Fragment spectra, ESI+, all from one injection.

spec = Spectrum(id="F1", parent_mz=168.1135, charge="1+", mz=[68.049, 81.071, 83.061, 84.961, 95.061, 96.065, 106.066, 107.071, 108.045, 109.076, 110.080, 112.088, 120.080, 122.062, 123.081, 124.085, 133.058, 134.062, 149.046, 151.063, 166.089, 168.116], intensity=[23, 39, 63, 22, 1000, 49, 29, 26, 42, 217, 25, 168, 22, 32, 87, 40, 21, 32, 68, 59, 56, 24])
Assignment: C8H14N3O+; most likely C8H13N3O as [M+H]+. No structure assigned. Confidence 0.93. RT 0.3 min.
Peak assignments: 112.088 C5H10N3+ (C3H4O lost) | 109.076 C6H9N2+ (C2H5NO lost) | 108.045 C6H6NO+ (C2H8N2 lost) | 95.061 C5H7N2+ (C3H7NO lost) | 83.061 C4H7N2+ (C4H7NO lost)

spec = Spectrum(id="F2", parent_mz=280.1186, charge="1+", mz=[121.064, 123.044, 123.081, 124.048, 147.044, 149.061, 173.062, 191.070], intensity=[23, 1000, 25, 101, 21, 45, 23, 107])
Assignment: Composition C14H18NO5+; not identified further. Confidence 0.96. RT 3.4 min.
Peak assignments: 191.070 C11H11O3+ (C3H7NO2 lost) | 149.061 C9H9O2+

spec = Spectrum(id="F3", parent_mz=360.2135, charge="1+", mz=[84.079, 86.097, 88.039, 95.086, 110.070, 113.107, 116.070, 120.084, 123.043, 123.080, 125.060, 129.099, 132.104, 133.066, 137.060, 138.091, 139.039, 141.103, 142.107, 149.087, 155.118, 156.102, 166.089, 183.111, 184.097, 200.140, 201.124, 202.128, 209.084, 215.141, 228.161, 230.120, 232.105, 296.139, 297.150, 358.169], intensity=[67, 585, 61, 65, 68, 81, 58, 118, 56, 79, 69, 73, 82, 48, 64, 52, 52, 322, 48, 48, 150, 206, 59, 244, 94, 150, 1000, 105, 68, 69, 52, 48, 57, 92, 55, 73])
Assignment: C16H30N3O6+; most likely C16H29N3O6 as [M+H]+. No structure assigned. Confidence 0.94. RT 3.6 min.
Peak assignments: 228.161 C12H22NO3+ | 201.124 C9H17N2O3+ | 200.140 C9H18N3O2+ | 184.097 C9H14NO3+ | 156.102 C8H14NO2+ | 155.118 C8H15N2O+ | 141.103 C7H13N2O+ | 139.039 C7H7O3+ | 138.091 C8H12NO+ | 133.066 C9H9O+ | 125.060 C7H9O2+ | 113.107 C6H13N2+ | 95.086 C7H11+ | 88.039 C3H6NO2+ | 86.097 C5H12N+

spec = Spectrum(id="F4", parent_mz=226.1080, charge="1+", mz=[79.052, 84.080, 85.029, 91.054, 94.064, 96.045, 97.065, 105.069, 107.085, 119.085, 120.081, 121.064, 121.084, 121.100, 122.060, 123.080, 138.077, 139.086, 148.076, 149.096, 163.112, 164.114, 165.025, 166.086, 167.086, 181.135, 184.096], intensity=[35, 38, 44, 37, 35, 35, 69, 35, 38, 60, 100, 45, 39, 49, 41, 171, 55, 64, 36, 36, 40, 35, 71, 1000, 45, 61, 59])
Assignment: Composition C11H16NO4+; not identified further. Confidence 0.98. RT 3.6 min.
Peak assignments: 166.086 C9H12NO2+ (C2H4O2 lost) | 138.077 C4H12NO4+ (C7H4 lost) | 122.060 C7H8NO+ | 121.064 C8H9O+ | 120.081 C8H10N+ | 119.085 C9H11+ | 97.065 C6H9O+ | 85.029 C4H5O2+

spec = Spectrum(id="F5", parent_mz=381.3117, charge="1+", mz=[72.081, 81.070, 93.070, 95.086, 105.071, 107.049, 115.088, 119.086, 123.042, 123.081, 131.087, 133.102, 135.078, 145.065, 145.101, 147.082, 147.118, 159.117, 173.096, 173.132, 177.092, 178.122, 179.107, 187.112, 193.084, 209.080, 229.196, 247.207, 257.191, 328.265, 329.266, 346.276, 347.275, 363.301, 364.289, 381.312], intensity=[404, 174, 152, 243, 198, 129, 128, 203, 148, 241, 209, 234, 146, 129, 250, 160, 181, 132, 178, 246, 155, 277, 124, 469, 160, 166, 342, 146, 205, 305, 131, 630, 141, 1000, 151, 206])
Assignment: Ion formula probably C22H41N2O3+. Confidence 0.84. RT 4.9 min.
Peak assignments: 381.312 C22H41N2O3+ precursor | 363.301 C22H39N2O2+ (H2O lost) | 346.276 C22H36NO2+ (H2O + NH3 lost) | 328.265 C22H34NO+ (2 H2O + NH3 lost) | 247.207 C17H27O+ | 187.112 C13H15O+ | 179.107 C11H15O2+ | 177.092 C11H13O2+ | 173.132 C13H17+ | 173.096 C12H13O+ | 159.117 C12H15+ | 147.118 C11H15+ | 147.082 C10H11O+ | 145.101 C11H13+ | 145.065 C10H9O+ | 133.102 C10H13+ | 119.086 C9H11+ | 107.049 C7H7O+ | 105.071 C8H9+ | 95.086 C7H11+ | 93.070 C7H9+ | 81.070 C6H9+ | 72.081 C4H10N+

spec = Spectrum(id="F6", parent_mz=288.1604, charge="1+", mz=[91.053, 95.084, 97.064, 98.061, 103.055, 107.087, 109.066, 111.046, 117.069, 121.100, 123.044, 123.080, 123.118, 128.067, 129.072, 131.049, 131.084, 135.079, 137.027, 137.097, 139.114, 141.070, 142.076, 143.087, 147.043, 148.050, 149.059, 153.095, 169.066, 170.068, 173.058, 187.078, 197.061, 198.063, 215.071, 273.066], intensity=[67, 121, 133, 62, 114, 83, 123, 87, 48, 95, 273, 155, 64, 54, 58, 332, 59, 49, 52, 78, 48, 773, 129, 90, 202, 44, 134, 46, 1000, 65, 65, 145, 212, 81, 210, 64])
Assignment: Composition C17H22NO3+; not identified further. Confidence 0.97. RT 5.2 min.
Peak assignments: 215.071 C13H11O3+ (C4H11N lost) | 169.066 C12H9O+ | 149.059 C9H9O2+ | 141.070 C11H9+ | 137.097 C9H13O+ | 131.049 C9H7O+ | 123.118 C9H15+ | 117.069 C9H9+ | 109.066 C7H9O+ | 107.087 C8H11+ | 103.055 C8H7+ | 98.061 C5H8NO+

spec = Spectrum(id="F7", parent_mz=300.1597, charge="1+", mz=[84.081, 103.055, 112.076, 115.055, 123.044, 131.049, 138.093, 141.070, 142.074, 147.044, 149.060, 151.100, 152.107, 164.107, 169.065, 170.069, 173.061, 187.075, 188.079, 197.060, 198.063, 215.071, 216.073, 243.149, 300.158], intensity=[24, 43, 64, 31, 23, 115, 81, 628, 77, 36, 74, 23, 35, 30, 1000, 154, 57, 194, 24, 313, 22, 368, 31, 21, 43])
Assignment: Composition C18H22NO3+; not identified further. Confidence 1.00. RT 5.3 min.
Peak assignments: 300.158 C18H22NO3+ precursor | 215.071 C13H11O3+ (C5H11N lost) | 197.060 C13H9O2+ | 187.075 C12H11O2+ | 173.061 C11H9O2+ | 169.065 C12H9O+ | 149.060 C9H9O2+ | 141.070 C11H9+ | 138.093 C8H12NO+ | 131.049 C9H7O+ | 112.076 C6H10NO+ | 103.055 C8H7+

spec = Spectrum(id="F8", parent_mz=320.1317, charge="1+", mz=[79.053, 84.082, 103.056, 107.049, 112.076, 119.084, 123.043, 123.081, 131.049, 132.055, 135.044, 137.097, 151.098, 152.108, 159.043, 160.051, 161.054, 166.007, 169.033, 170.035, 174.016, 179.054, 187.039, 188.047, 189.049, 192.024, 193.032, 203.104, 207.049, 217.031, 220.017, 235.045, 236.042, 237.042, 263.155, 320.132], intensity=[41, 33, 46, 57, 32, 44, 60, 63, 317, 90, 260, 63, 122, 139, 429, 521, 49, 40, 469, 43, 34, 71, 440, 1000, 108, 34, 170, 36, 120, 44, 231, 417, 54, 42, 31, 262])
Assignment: C17H22NO3S+; most likely C17H21NO3S as [M+H]+. No structure assigned. Confidence 0.92. RT 5.3 min.
Peak assignments: 320.132 C17H22NO3S+ precursor | 207.049 C11H11O2S+ | 193.032 C10H9O2S+ | 188.047 C11H8O3+• | 187.039 C11H7O3+ | 179.054 C10H11OS+ | 169.033 C8H9O2S+ | 160.051 C10H8O2+• | 152.108 C9H14NO+ | 137.097 C9H13O+ | 135.044 C8H7O2+ | 131.049 C9H7O+ | 107.049 C7H7O+

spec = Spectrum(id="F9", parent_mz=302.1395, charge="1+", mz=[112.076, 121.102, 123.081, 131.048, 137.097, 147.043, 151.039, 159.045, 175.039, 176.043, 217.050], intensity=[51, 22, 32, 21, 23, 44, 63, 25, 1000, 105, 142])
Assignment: Composition C17H20NO4+; not identified further. Confidence 1.00. RT 5.5 min.
Peak assignments: 217.050 C12H9O4+ (C5H11N lost) | 175.039 C10H7O3+ | 151.039 C8H7O3+ | 112.076 C6H10NO+

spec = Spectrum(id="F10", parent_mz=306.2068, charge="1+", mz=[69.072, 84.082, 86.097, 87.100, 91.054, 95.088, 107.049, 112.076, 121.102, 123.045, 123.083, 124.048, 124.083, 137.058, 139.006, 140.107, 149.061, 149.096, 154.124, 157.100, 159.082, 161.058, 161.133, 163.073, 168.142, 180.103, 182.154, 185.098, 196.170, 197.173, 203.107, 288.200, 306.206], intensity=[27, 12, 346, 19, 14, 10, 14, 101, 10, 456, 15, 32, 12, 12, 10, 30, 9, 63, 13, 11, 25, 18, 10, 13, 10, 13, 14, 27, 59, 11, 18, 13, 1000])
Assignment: Composition C18H28NO3+; not identified further. Confidence 1.00. RT 5.5 min.
Peak assignments: 306.206 C18H28NO3+ precursor | 203.107 C13H15O2+ | 196.170 C12H22NO+ | 159.082 C11H11O+ | 149.096 C10H13O+ | 140.107 C8H14NO+ | 112.076 C6H10NO+ | 86.097 C5H12N+

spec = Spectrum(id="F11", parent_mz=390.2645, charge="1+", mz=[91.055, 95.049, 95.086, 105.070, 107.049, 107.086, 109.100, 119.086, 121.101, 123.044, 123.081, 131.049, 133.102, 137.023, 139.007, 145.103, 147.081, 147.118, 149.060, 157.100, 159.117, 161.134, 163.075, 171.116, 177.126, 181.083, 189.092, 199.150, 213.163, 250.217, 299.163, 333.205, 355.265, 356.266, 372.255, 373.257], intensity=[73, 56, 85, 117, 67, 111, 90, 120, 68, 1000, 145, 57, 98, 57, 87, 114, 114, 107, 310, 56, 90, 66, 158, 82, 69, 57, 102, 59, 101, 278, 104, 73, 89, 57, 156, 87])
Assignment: Composition C23H36NO4+; not identified further. Confidence 0.98. RT 5.7 min.
Peak assignments: 372.255 C23H34NO3+ (H2O lost) | 333.205 C20H29O4+ (C3H7N lost) | 250.217 C16H28NO+ | 189.092 C12H13O2+ | 163.075 C10H11O2+ | 161.134 C12H17+ | 159.117 C12H15+ | 149.060 C9H9O2+ | 147.118 C11H15+ | 147.081 C10H11O+ | 137.023 C7H5O3+ | 133.102 C10H13+ | 131.049 C9H7O+ | 121.101 C9H13+ | 119.086 C9H11+ | 107.086 C8H11+ | 107.049 C7H7O+ | 105.070 C8H9+ | 95.086 C7H11+ | 95.049 C6H7O+ | 91.055 C7H7+

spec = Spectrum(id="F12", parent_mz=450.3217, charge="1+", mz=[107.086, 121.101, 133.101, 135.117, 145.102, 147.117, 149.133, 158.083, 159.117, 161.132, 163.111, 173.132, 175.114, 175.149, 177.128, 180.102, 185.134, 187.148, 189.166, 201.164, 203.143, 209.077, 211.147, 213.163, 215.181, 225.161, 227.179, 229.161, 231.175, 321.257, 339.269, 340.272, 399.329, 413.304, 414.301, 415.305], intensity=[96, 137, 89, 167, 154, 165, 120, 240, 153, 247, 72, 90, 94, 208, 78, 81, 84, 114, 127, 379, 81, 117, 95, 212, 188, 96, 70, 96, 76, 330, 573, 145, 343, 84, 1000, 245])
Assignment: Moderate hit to glycodeoxycholic acid, C12CCC3C(CC(O)C4(C)C(C(C)CCC(=O)NCC(=O)O)CCC34)C1(C)CCC(O)C2; C26H43NO5 as [M+H]+. The formula is firmer than the structure. RT 5.8 min.
Peak assignments: 414.301 C26H40NO3+ (2 H2O lost) | 339.269 C24H35O+ | 321.257 C24H33+ | 231.175 C16H23O+ | 227.179 C17H23+ | 215.181 C16H23+ | 203.143 C14H19O+ | 201.164 C15H21+ | 187.148 C14H19+ | 177.128 C12H17O+ | 175.149 C13H19+ | 161.132 C12H17+ | 159.117 C12H15+ | 149.133 C11H17+ | 147.117 C11H15+ | 145.102 C11H13+ | 135.117 C10H15+ | 133.101 C10H13+ | 121.101 C9H13+ | 107.086 C8H11+

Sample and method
Organism listed for the study: Homo sapiens
Acquired on: maXis
Preparation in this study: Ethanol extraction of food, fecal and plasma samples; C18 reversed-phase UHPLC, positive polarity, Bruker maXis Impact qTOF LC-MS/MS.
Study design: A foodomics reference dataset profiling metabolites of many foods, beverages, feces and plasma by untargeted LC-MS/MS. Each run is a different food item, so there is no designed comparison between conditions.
This injection: extract: ethanol; method: C18 RP-UHPLC, positive polarity, Bruker maXis Impact
Project: CIAO C18-LC-MS/MS Positive Polarity
MassIVE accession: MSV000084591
